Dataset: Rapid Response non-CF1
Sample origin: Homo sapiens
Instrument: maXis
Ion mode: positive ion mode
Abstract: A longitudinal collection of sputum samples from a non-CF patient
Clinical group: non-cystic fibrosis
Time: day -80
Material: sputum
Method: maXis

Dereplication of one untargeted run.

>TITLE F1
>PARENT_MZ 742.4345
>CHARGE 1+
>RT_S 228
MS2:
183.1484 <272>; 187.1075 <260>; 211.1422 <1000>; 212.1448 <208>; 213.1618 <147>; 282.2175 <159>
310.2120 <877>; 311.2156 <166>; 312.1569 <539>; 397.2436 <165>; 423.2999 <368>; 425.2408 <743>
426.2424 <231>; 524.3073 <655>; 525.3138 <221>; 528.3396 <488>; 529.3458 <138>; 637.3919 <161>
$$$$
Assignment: C34H60N7O11+; most likely C34H59N7O11 as [M+H]+. No structure assigned.
Peaks: 183.1484: C10H19N2O+ | 187.1075: C8H15N2O3+ | 211.1422: C9H17N5O+• | 282.2175: C15H28N3O2+ | 310.2120: C16H28N3O3+ | 312.1569: C15H18N7O+ | 423.2999: C27H39N2O2+ | 637.3919: C31H53N6O8+ loss of C3H7NO3

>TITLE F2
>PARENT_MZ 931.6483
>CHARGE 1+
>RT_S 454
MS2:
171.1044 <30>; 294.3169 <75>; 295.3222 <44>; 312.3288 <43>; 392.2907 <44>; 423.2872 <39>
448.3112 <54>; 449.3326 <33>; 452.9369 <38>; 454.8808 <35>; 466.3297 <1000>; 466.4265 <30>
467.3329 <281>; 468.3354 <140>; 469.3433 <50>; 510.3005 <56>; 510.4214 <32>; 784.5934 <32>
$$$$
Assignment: Ion formula C46H97N2O12P2+; adduct and structure open.
Peaks: 294.3169: C20H40N+ | 392.2907: C20H43NO4P+

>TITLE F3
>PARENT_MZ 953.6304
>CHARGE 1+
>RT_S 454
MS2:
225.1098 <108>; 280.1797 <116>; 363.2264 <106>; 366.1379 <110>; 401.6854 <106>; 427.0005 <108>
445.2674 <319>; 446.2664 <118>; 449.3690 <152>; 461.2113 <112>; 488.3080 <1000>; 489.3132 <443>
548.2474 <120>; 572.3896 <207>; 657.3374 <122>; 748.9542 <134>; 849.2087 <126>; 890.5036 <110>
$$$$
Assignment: Ion formula C46H96N2NaO12P2+; adduct and structure open. Another ion of the same compound would help confirm this.
Peaks: 225.1098: C10H18NaO4+ | 572.3896: C27H59NO9P+
